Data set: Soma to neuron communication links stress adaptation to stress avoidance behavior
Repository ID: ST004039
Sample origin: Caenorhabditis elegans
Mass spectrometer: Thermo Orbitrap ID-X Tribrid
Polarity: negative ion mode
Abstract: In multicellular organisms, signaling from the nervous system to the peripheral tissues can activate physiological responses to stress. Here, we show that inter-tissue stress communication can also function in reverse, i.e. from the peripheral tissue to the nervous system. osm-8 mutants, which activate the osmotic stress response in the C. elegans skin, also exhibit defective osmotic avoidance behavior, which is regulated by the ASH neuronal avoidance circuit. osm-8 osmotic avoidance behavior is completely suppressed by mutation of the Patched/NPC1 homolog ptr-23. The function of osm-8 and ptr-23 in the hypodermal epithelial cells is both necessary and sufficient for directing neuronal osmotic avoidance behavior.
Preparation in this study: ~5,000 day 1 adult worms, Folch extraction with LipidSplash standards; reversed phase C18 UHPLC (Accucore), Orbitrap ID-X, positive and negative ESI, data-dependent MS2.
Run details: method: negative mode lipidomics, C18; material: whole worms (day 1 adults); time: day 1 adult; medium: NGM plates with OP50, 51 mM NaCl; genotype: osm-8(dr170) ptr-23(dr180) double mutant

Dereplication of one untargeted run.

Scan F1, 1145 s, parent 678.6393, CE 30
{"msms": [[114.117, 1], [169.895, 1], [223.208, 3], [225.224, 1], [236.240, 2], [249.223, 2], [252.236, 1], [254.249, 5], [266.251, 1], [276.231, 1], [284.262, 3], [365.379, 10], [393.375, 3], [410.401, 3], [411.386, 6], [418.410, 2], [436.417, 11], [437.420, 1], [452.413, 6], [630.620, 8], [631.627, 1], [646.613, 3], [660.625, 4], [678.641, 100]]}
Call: C43H84NO4-; most likely C43H85NO4 as [M-H]-. No structure assigned. (p = 0.99)

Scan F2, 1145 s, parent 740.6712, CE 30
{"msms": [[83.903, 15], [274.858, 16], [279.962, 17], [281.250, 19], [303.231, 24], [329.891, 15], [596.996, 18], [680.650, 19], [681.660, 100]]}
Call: Unassigned.

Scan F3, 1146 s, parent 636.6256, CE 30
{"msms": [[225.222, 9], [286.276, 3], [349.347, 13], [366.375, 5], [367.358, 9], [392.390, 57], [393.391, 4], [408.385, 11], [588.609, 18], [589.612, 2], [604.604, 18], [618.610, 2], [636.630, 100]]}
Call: No annotation.

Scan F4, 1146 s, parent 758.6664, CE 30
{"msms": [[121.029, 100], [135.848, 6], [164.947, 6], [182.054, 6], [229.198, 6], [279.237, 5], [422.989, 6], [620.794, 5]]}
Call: Not annotated.

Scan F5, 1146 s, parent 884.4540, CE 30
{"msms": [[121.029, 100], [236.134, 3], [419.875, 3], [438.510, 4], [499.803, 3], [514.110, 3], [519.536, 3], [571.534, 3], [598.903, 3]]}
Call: Unassigned.

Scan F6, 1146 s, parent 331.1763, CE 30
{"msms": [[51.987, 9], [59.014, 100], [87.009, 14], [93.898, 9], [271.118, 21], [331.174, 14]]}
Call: Ion formula C16H27O7-; adduct and structure open. (p = 0.98)

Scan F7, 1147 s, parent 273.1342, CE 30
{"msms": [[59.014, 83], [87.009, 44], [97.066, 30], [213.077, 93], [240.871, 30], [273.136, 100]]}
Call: Peaks explained: 213.077 C10H13O5-, 97.066 C6H9O-, 87.009 C3H3O3-, 59.014 C2H3O2-. Tentative composition C13H21O6-. (p = 0.71)

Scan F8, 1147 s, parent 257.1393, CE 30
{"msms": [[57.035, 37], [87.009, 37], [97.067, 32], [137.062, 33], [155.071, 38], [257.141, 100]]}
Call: Ion formula C13H21O5-; adduct and structure open. (p = 0.93).
Ranked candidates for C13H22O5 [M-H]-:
- 9% 3,7-dihydroxy-4,8-dimethyl-5-oxoundec-10-enoic acid, C=CCC(C)C(O)CC(=O)C(C)C(O)CC(=O)O
- 8% O=C(O)C1CCC(O)(COCC2CCCO2)CC1
- 83% not listed

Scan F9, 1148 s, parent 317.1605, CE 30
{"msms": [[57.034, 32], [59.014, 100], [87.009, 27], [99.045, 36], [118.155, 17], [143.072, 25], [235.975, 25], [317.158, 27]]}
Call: Assigned ions: 143.072 C7H11O3-, 99.045 C5H7O2-, 87.009 C3H3O3-, 59.014 C2H3O2-, 57.034 C3H5O-. Ion formula C15H25O7-; adduct and structure open. (p = 0.92)

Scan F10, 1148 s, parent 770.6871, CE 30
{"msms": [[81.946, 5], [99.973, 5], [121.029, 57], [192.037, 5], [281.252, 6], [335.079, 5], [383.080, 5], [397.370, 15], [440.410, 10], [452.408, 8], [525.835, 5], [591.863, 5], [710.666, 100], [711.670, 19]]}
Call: C46H92NO7-; most likely C44H89NO5 as [M+CH3COO]-. No structure assigned. Class: Sphingolipids. (p = 0.96)

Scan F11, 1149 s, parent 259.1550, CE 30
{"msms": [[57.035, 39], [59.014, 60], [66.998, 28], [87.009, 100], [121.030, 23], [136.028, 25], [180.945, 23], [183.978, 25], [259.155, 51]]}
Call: Fragments: 121.030 C7H5O2-, 87.009 C3H3O3-, 59.014 C2H3O2-, 57.035 C3H5O-. Ion formula C13H23O5-; adduct and structure open. (p = 1.00)

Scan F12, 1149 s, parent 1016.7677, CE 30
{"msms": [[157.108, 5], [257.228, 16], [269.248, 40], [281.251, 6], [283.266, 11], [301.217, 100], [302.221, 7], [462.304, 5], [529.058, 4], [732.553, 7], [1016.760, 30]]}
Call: C60H107NO9P-; most likely C60H108NO9P as [M-H]-. No structure assigned. (p = 0.98).
Ranked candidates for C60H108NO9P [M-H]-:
- 50% CCC=CCC=CCC=CCC=CCC=CCCCC(=O)OC(COC(=O)CCCCCCCCCCCCCCCC)COP(=O)(O)OCCNC(=O)CCCCCCCCCCCCCCCCC
- 15% CCC=CCC=CCC=CCC=CCC=CCCCC(=O)OCC(COP(=O)(O)OCCNC(=O)CCCCCCCCCCCCCCCCC)OC(=O)CCCCCCCCCCCCCCCC
- 35% not listed
